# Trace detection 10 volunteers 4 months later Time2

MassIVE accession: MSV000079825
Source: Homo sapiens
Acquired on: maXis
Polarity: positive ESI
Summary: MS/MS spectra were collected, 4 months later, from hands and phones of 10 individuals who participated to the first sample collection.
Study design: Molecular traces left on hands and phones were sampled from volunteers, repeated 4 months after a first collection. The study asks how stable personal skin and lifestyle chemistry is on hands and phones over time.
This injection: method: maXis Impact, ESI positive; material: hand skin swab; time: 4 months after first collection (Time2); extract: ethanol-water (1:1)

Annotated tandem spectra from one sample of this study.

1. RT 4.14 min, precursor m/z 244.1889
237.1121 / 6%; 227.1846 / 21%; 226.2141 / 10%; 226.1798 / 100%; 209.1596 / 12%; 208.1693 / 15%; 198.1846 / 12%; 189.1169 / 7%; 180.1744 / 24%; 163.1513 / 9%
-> Ion formula C13H26NO3+; adduct and structure open. Estimated probability 0.97.
Ranked candidates for C13H25NO3 [M+H]+: N-Undecanoylglycine, CCCCCCCCCCC(=O)NCC(=O)O, p=0.15; something else, p=0.85
Annotated peaks: 180.1744 = C12H22N+ (loss of CH2O2 + H2O); 198.1846 = C12H24NO+ (loss of CH2O2); 208.1693 = C13H22NO+ (loss of 2 H2O); 226.1798 = C13H24NO2+ (loss of H2O)

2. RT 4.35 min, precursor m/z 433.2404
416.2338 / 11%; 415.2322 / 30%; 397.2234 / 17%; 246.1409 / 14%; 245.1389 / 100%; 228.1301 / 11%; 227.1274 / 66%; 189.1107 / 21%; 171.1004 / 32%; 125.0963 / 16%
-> Tentative composition C21H37O9+.
Annotated peaks: 125.0963 = C8H13O+; 171.1004 = C9H15O3+; 189.1107 = C9H17O4+; 227.1274 = C12H19O4+; 245.1389 = C12H21O5+ (loss of C9H16O4); 397.2234 = C21H33O7+ (loss of 2 H2O); 415.2322 = C21H35O8+ (loss of H2O)

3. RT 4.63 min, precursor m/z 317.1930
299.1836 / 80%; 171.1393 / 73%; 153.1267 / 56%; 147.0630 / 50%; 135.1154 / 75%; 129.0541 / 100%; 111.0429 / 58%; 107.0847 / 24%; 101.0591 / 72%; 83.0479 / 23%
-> C16H29O6+; most likely C16H28O6 as [M+H]+. No structure assigned. Estimated probability 0.92.
Ranked candidates for C16H28O6 [M+H]+: O=C(O)CCCCCCCCCOC(=O)CCCCC(=O)O (in silico), p=0.13; CCCCCCCC(CC(=O)O)OC(=O)CCCCC(=O)O (in silico), p=0.04; 2-hydroxy-2-(5-hydroxynonan-5-yl)-1,3-dioxonane-4,9-dione, CCCCC(O)(CCCC)C1(O)OC(=O)CCCCC(=O)O1, p=0.04; something else, p=0.79
Annotated peaks: 83.0479 = C5H7O+; 101.0591 = C5H9O2+; 107.0847 = C8H11+; 111.0429 = C6H7O2+; 129.0541 = C6H9O3+ (loss of C10H20O3); 135.1154 = C10H15+ (loss of C6H14O6); 153.1267 = C10H17O+ (loss of C6H12O5); 171.1393 = C10H19O2+ (loss of C6H10O4); 299.1836 = C16H27O5+ (loss of H2O)

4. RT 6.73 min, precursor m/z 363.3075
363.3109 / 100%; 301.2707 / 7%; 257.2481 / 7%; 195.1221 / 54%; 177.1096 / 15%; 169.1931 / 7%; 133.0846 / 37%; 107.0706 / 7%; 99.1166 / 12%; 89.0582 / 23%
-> C20H43O5+; most likely C20H42O5 as [M+H]+. No structure assigned. Class: Organooxygen compounds. Estimated probability 0.94.
Ranked candidates for C20H42O5 [M+H]+: 3,6,9,12-Tetraoxatetracosan-1-ol, CCCCCCCCCCCCOCCOCCOCCOCCO, p=0.30; 2-[2-[2-[2-(9-methylundecoxy)ethoxy]ethoxy]ethoxy]ethanol, CCC(C)CCCCCCCCOCCOCCOCCOCCO, p=0.03; something else, p=0.67
Annotated peaks: 99.1166 = C7H15+; 107.0706 = C4H11O3+; 169.1931 = C12H25+ (loss of C8H18O5); 195.1221 = C8H19O5+ (loss of C12H24); 257.2481 = C16H33O2+ (loss of C4H10O3); 301.2707 = C18H37O3+ (loss of C2H6O2); 363.3109 = precursor

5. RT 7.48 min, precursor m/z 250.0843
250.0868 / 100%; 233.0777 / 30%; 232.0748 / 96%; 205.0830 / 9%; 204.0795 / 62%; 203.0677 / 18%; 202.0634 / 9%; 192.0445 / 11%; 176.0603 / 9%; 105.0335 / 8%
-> C16H12NO2+; most likely C16H11NO2 as [M+H]+. No structure assigned. Estimated probability 0.93.
Ranked candidates for C16H11NO2 [M+H]+: 2-Cyano-3,3-diphenylacrylic acid, N#CC(C(=O)O)=C(c1ccccc1)c1ccccc1, p=0.15; O=C1C(=CNc2ccccc2)C(=O)c2ccccc21 (in silico), p=0.08; something else, p=0.77
Annotated peaks: 105.0335 = C7H5O+ (loss of C9H7NO); 202.0634 = C15H8N+ (loss of CH4O2); 204.0795 = C15H10N+ (loss of CH2O2); 232.0748 = C16H10NO+ (loss of H2O); 250.0868 = precursor
